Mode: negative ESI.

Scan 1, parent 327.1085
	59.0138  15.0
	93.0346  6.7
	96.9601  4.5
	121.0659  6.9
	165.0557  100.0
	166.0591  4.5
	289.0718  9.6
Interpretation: Level 3: related to the [M-H]- ion of 2-(hydroxymethyl)-6-(3-hydroxy-5-methylphenoxy)oxane-3,4,5-triol, Cc1cc(O)cc(OC2OC(CO)C(O)C(O)C2O)c1, with +C2H2O (+42.0106 Da). 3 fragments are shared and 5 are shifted. Formula C15H20O8, [M-H]-. The link is tentative. CE 27.5.
Fragment ions: 165.0557 = C9H9O3-; 121.0659 = C8H9O-; 59.0138 = C2H3O2-

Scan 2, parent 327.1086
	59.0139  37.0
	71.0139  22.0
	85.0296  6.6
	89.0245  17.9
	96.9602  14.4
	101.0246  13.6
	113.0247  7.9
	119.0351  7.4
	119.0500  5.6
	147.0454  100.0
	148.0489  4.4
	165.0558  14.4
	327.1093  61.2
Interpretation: Ion C15H19O8-, likely [M-H]- of C15H20O8; structure open. Estimated probability 0.99. CE 27.5.
Structure candidates for C15H20O8 [M-H]-, most likely first: O=C(O)C(Cc1ccccc1)OC1OC(CO)C(O)C(O)C1O (in silico), p=0.22; none of these, p=0.78
Fragment ions: 327.1093 = C15H19O8- precursor; 165.0558 = C9H9O3-; 147.0454 = C9H7O2-; 119.0500 = C8H7O-; 119.0351 = C4H7O4-; 113.0247 = C5H5O3-; 101.0246 = C4H5O3-; 89.0245 = C3H5O3-; 85.0296 = C4H5O2-; 71.0139 = C3H3O2-; 59.0139 = C2H3O2-

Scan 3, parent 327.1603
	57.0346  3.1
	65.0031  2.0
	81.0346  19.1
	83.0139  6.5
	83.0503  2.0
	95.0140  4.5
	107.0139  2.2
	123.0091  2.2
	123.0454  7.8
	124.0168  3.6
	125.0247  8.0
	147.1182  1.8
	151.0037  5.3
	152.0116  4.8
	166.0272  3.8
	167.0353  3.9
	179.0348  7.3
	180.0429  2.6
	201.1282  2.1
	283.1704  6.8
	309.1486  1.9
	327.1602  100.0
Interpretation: Ion C20H23O4-, likely [M-H]- of C20H24O4; structure open. Estimated probability 1.00. CE 27.5.
Fragment ions: 327.1602 = C20H23O4- precursor; 283.1704 = C19H23O2-; 201.1282 = C14H17O-; 180.0429 = C9H8O4-•; 179.0348 = C9H7O4-; 167.0353 = C8H7O4-; 166.0272 = C8H6O4-•; 152.0116 = C7H4O4-•; 147.1182 = C11H15-; 125.0247 = C6H5O3-; 124.0168 = C6H4O3-•; 123.0454 = C7H7O2-; 95.0140 = C5H3O2-; 83.0503 = C5H7O-; 83.0139 = C4H3O2-; 81.0346 = C5H5O-; 65.0031 = C4HO-; 57.0346 = C3H5O-

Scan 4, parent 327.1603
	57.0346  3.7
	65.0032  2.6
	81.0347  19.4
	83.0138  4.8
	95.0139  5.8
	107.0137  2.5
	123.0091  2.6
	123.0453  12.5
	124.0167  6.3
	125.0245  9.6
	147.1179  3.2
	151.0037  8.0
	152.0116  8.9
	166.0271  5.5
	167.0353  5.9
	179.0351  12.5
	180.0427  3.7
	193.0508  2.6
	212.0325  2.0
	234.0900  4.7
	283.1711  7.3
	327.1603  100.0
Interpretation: Ion C20H23O4-, likely [M-H]- of C20H24O4; structure open. Estimated probability 1.00. CE 27.5.
Fragment ions: 327.1603 = C20H23O4- precursor; 283.1711 = C19H23O2-; 234.0900 = C13H14O4-•; 193.0508 = C10H9O4-; 180.0427 = C9H8O4-•; 179.0351 = C9H7O4-; 167.0353 = C8H7O4-; 166.0271 = C8H6O4-•; 152.0116 = C7H4O4-•; 147.1179 = C11H15-; 125.0245 = C6H5O3-; 124.0167 = C6H4O3-•; 123.0453 = C7H7O2-; 95.0139 = C5H3O2-; 83.0138 = C4H3O2-; 81.0347 = C5H5O-; 65.0032 = C4HO-; 57.0346 = C3H5O-

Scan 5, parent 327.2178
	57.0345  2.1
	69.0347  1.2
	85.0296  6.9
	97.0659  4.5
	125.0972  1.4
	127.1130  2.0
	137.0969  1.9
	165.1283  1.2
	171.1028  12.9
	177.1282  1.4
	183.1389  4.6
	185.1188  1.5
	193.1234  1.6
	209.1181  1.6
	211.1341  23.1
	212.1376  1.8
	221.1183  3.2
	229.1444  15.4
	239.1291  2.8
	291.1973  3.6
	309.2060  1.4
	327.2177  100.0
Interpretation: [M-H]- of FA 18:2;O3, C18H32O5; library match, given at the level the spectrum supports. CE 27.5.
Fragment ions: 327.2177 = C18H31O5- precursor; 291.1973 = C18H27O3-; 239.1291 = C13H19O4-; 229.1444 = C12H21O4-; 211.1341 = C12H19O3-; 209.1181 = C12H17O3-; 193.1234 = C12H17O2-; 185.1188 = C10H17O3-; 183.1389 = C11H19O2-; 177.1282 = C12H17O-; 171.1028 = C9H15O3-; 165.1283 = C11H17O-; 127.1130 = C8H15O-; 97.0659 = C6H9O-; 85.0296 = C4H5O2-; 57.0345 = C3H5O-

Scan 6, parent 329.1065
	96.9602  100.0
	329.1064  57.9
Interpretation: Ion C15H21O6S-, likely [M-H]- of C15H22O6S; structure open. Estimated probability 0.98. CE 27.5.
Fragment ions: 329.1064 = C15H21O6S- precursor; 96.9602 = HO4S-

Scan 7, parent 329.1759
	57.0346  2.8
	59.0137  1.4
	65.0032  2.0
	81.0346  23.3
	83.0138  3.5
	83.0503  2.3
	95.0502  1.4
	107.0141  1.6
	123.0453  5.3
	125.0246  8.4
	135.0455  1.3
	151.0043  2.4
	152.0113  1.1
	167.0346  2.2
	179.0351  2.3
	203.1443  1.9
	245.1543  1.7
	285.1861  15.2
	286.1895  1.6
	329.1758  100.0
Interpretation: Level 3: related to the [M-H]- ion of 9-phenyl-1-(2,4,6-trihydroxyphenyl)nonan-1-one, O=C(CCCCCCCCc1ccccc1)c1c(O)cc(O)cc1O, with -C (-12.0000 Da). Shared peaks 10, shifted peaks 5. So [M-H]- of C20H26O4. Treat the relationship as a lead only. CE 27.5.
Fragment ions: 329.1758 = C20H25O4- precursor; 285.1861 = C19H25O2-; 245.1543 = C16H21O2-; 203.1443 = C14H19O-; 125.0246 = C6H5O3-; 83.0138 = C4H3O2-; 81.0346 = C5H5O-; 65.0032 = C4HO-; 59.0137 = C2H3O2-; 57.0346 = C3H5O-

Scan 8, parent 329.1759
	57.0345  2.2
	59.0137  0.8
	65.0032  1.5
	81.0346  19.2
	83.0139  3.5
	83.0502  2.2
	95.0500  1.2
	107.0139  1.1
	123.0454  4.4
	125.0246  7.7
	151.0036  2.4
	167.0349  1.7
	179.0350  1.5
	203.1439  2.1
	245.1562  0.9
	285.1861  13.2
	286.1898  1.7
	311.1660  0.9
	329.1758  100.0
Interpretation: Level 3: related to the [M-H]- ion of 9-phenyl-1-(2,4,6-trihydroxyphenyl)nonan-1-one, O=C(CCCCCCCCc1ccccc1)c1c(O)cc(O)cc1O, with -C (-12.0000 Da). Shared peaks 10, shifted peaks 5. Formula C20H26O4, [M-H]-. Treat the relationship as a lead only. CE 27.5.
Fragment ions: 329.1758 = C20H25O4- precursor; 311.1660 = C20H23O3-; 285.1861 = C19H25O2-; 203.1439 = C14H19O-; 125.0246 = C6H5O3-; 83.0139 = C4H3O2-; 81.0346 = C5H5O-; 65.0032 = C4HO-; 59.0137 = C2H3O2-; 57.0345 = C3H5O-

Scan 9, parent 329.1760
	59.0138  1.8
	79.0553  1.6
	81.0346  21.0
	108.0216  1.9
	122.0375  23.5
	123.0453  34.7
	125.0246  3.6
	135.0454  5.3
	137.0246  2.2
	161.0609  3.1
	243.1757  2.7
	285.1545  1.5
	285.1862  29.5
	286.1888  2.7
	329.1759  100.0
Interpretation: Ion C20H25O4-, likely [M-H]- of C20H26O4; structure open. Estimated probability 0.99. CE 27.5.
Fragment ions: 329.1759 = C20H25O4- precursor; 285.1862 = C19H25O2-; 243.1757 = C17H23O-; 161.0609 = C10H9O2-; 137.0246 = C7H5O3-; 135.0454 = C8H7O2-; 125.0246 = C6H5O3-; 123.0453 = C7H7O2-; 122.0375 = C7H6O2-•; 81.0346 = C5H5O-; 79.0553 = C6H7-; 59.0138 = C2H3O2-

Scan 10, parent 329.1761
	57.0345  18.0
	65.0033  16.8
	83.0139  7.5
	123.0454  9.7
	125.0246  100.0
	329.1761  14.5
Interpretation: Ion C20H25O4-, likely [M-H]- of C20H26O4; structure open. Estimated probability 0.98. CE 27.5.
Structure candidates for C20H26O4 [M-H]-, most likely first: CCC=CCC=CCC=CCCCC(=O)c1c(O)cc(O)cc1O (in silico), p=0.10; none of these, p=0.90
Fragment ions: 329.1761 = C20H25O4- precursor; 125.0246 = C6H5O3-; 123.0454 = C7H7O2-; 83.0139 = C4H3O2-; 65.0033 = C4HO-; 57.0345 = C3H5O-

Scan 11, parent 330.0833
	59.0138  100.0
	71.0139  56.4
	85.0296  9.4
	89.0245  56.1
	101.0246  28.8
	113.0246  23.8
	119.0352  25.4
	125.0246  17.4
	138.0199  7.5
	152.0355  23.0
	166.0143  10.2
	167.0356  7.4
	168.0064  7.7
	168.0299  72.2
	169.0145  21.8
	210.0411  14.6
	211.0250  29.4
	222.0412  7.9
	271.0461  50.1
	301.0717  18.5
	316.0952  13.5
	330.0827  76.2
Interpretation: Ion C13H16NO9-, likely [M-H]- of C13H17NO9; structure open. Estimated probability 0.96. CE 27.5.
Structure candidates for C13H17NO9 [M-H]-, most likely first: O=[N+]([O-])c1ccc(O)c(COC2OC(CO)C(O)C(O)C2O)c1 (in silico), p=0.15; none of these, p=0.85
Fragment ions: 330.0827 = C13H16NO9- precursor; 271.0461 = C11H11O8-; 222.0412 = C10H8NO5-; 211.0250 = C9H7O6-; 210.0411 = C9H8NO5-; 169.0145 = C7H5O5-; 168.0299 = C7H6NO4-; 167.0356 = C8H7O4-; 166.0143 = C7H4NO4-; 152.0355 = C7H6NO3-; 138.0199 = C6H4NO3-; 125.0246 = C6H5O3-; 119.0352 = C4H7O4-; 113.0246 = C5H5O3-; 101.0246 = C4H5O3-; 89.0245 = C3H5O3-; 85.0296 = C4H5O2-; 71.0139 = C3H3O2-; 59.0138 = C2H3O2-

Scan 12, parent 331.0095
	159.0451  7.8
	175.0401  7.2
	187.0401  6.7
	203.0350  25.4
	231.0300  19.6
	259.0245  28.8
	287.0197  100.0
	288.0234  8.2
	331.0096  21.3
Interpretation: Ion C15H7O9-, likely [M-H]- of C15H8O9; structure open. Estimated probability 1.00. CE 27.5.
Fragment ions: 331.0096 = C15H7O9- precursor; 259.0245 = C13H7O6-; 231.0300 = C12H7O5-

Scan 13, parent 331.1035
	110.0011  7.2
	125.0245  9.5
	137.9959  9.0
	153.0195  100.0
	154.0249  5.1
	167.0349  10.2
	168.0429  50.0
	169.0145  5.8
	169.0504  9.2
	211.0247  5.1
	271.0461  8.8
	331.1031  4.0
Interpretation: The ion is C14H19O9-. Estimated probability 1.00. CE 27.5.
Fragment ions: 331.1031 = C14H19O9- precursor; 271.0461 = C11H11O8-; 211.0247 = C9H7O6-; 169.0504 = C8H9O4-; 169.0145 = C7H5O5-; 168.0429 = C8H8O4-•; 167.0349 = C8H7O4-; 153.0195 = C7H5O4-; 125.0245 = C6H5O3-

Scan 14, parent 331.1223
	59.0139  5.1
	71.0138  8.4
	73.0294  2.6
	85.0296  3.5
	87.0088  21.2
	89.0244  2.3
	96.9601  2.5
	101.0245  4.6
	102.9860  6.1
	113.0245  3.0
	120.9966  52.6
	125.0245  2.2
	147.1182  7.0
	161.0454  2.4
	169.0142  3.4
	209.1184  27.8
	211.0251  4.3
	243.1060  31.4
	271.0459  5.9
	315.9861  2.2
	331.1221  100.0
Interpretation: The ion is C15H23O6S-. Estimated probability 0.93. CE 27.5.
Fragment ions: 331.1221 = C15H23O6S- precursor; 243.1060 = C12H19O3S-; 211.0251 = C9H7O6-; 209.1184 = C12H17O3-; 169.0142 = C7H5O5-; 161.0454 = C6H9O5-; 147.1182 = C11H15-; 125.0245 = C6H5O3-; 120.9966 = C3H5O3S-; 113.0245 = C5H5O3-; 102.9860 = C3H3O2S-; 101.0245 = C4H5O3-; 96.9601 = HO4S-; 89.0244 = C3H5O3-; 87.0088 = C3H3O3-; 85.0296 = C4H5O2-; 73.0294 = C3H5O2-; 71.0138 = C3H3O2-; 59.0139 = C2H3O2-

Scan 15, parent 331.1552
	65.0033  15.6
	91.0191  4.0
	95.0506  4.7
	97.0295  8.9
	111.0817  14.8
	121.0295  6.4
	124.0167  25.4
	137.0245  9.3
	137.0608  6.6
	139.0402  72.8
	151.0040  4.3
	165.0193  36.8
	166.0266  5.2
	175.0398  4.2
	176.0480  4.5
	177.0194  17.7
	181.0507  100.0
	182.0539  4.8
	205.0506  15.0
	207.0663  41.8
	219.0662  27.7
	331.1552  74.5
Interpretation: Ion C19H23O5-, likely [M-H]- of C19H24O5; structure open. Estimated probability 0.98. CE 27.5.
Fragment ions: 331.1552 = C19H23O5- precursor; 219.0662 = C12H11O4-; 207.0663 = C11H11O4-; 205.0506 = C11H9O4-; 181.0507 = C9H9O4-; 177.0194 = C9H5O4-; 175.0398 = C10H7O3-; 165.0193 = C8H5O4-; 139.0402 = C7H7O3-; 137.0608 = C8H9O2-; 137.0245 = C7H5O3-; 124.0167 = C6H4O3-•; 121.0295 = C7H5O2-; 111.0817 = C7H11O-; 97.0295 = C5H5O2-; 95.0506 = C6H7O-; 65.0033 = C4HO-

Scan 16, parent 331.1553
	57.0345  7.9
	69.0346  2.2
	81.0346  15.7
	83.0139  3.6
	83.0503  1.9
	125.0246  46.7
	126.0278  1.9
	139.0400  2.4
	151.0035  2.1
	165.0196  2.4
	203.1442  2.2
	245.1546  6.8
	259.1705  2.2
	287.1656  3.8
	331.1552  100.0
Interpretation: Ion C19H23O5-, likely [M-H]- of C19H24O5; structure open. Estimated probability 0.98. CE 27.5.
Fragment ions: 331.1552 = C19H23O5- precursor; 287.1656 = C18H23O3-; 259.1705 = C17H23O2-; 245.1546 = C16H21O2-; 203.1442 = C14H19O-; 165.0196 = C8H5O4-; 139.0400 = C7H7O3-; 125.0246 = C6H5O3-; 83.0503 = C5H7O-; 83.0139 = C4H3O2-; 81.0346 = C5H5O-; 69.0346 = C4H5O-; 57.0345 = C3H5O-

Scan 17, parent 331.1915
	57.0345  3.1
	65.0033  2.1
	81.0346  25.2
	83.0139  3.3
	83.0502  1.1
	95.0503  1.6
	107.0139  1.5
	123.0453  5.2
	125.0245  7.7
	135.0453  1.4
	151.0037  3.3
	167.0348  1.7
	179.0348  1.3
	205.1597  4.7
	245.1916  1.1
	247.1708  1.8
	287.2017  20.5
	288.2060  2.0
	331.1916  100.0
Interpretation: Ion C20H27O4-, likely [M-H]- of C20H28O4; structure open. Estimated probability 0.99. CE 27.5.
Structure candidates for C20H28O4 [M-H]-, most likely first: CCCCCC=CCC=CCCCC(=O)c1c(O)cc(O)cc1O (in silico), p=0.22; none of these, p=0.78
Fragment ions: 331.1916 = C20H27O4- precursor; 287.2017 = C19H27O2-; 247.1708 = C16H23O2-; 245.1916 = C17H25O-; 205.1597 = C14H21O-; 179.0348 = C9H7O4-; 167.0348 = C8H7O4-; 135.0453 = C8H7O2-; 125.0245 = C6H5O3-; 123.0453 = C7H7O2-; 95.0503 = C6H7O-; 83.0502 = C5H7O-; 83.0139 = C4H3O2-; 81.0346 = C5H5O-; 65.0033 = C4HO-; 57.0345 = C3H5O-

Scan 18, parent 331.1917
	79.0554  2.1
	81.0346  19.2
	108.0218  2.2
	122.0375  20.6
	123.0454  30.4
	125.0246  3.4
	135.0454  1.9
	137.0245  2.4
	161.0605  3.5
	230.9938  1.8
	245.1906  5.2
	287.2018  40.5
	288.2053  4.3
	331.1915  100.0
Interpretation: Ion C20H27O4-, likely [M-H]- of C20H28O4; structure open. Estimated probability 0.99. CE 27.5.
Fragment ions: 331.1915 = C20H27O4- precursor; 287.2018 = C19H27O2-; 245.1906 = C17H25O-; 161.0605 = C10H9O2-; 137.0245 = C7H5O3-; 135.0454 = C8H7O2-; 125.0246 = C6H5O3-; 123.0454 = C7H7O2-; 122.0375 = C7H6O2-•; 81.0346 = C5H5O-; 79.0554 = C6H7-

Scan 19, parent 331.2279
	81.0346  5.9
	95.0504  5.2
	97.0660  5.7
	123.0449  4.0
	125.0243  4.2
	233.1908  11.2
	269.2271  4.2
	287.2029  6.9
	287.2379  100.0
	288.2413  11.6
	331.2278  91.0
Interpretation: Ion C21H31O3-, likely [M-H]- of C21H32O3; structure open. Estimated probability 0.99. CE 27.5.
Fragment ions: 331.2278 = C21H31O3- precursor; 287.2379 = C20H31O-; 287.2029 = C19H27O2-; 269.2271 = C20H29-; 233.1908 = C16H25O-; 125.0243 = C6H5O3-; 123.0449 = C7H7O2-; 97.0660 = C6H9O-; 95.0504 = C6H7O-; 81.0346 = C5H5O-

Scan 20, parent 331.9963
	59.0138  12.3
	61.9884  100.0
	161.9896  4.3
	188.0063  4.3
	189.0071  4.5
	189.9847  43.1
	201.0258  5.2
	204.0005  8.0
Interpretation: Unassigned. CE 27.5.

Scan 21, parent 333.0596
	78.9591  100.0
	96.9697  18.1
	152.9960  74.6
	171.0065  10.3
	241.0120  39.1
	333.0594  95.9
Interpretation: The ion is C9H18O11P-. Class: Glycerophospholipids. Estimated probability 1.00. CE 27.5.
Fragment ions: 333.0594 = C9H18O11P- precursor; 241.0120 = C6H10O8P-; 171.0065 = C3H8O6P-; 152.9960 = C3H6O5P-; 96.9697 = H2O4P-; 78.9591 = O3P-

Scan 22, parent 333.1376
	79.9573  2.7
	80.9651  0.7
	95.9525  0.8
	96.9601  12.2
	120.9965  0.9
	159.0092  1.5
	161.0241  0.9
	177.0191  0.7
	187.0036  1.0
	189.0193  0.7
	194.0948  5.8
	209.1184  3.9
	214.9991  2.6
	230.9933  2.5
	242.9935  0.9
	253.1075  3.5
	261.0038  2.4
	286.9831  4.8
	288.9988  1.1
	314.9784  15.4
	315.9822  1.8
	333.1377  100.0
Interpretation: Not annotated. CE 27.5.

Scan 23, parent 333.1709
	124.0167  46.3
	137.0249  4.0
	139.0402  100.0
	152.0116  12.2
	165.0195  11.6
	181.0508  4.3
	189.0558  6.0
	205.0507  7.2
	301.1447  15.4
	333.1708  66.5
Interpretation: Ion C19H25O5-, likely [M-H]- of C19H26O5; structure open. Estimated probability 0.95. CE 27.5.
Fragment ions: 333.1708 = C19H25O5- precursor; 301.1447 = C18H21O4-; 205.0507 = C11H9O4-; 189.0558 = C11H9O3-; 181.0508 = C9H9O4-; 165.0195 = C8H5O4-; 152.0116 = C7H4O4-•; 139.0402 = C7H7O3-; 137.0249 = C7H5O3-; 124.0167 = C6H4O3-•

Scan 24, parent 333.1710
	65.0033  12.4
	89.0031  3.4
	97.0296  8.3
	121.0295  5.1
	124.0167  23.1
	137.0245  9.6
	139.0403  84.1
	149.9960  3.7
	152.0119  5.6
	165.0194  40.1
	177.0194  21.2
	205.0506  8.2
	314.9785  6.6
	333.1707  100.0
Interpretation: Ion C19H25O5-, likely [M-H]- of C19H26O5; structure open. Estimated probability 0.98. CE 27.5.
Fragment ions: 333.1707 = C19H25O5- precursor; 205.0506 = C11H9O4-; 177.0194 = C9H5O4-; 165.0194 = C8H5O4-; 139.0403 = C7H7O3-; 137.0245 = C7H5O3-; 124.0167 = C6H4O3-•; 121.0295 = C7H5O2-; 97.0296 = C5H5O2-; 65.0033 = C4HO-

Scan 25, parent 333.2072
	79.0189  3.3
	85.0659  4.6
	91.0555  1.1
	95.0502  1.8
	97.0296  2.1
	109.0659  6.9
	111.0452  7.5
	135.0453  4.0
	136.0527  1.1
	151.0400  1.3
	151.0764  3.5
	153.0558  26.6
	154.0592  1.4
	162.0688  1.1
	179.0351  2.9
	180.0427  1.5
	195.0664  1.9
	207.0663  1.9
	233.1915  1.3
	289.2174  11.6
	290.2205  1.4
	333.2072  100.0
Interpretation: The ion is C20H29O4-. Estimated probability 1.00. CE 27.5.
Fragment ions: 333.2072 = C20H29O4- precursor; 289.2174 = C19H29O2-; 233.1915 = C16H25O-; 207.0663 = C11H11O4-; 195.0664 = C10H11O4-; 179.0351 = C9H7O4-; 153.0558 = C8H9O3-; 151.0764 = C9H11O2-; 151.0400 = C8H7O3-; 135.0453 = C8H7O2-; 111.0452 = C6H7O2-; 109.0659 = C7H9O-; 97.0296 = C5H5O2-; 95.0502 = C6H7O-; 91.0555 = C7H7-; 85.0659 = C5H9O-; 79.0189 = C5H3O-

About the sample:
Species named by the depositors: Syzygium hancei
Acquired on: Q Exactive
Title: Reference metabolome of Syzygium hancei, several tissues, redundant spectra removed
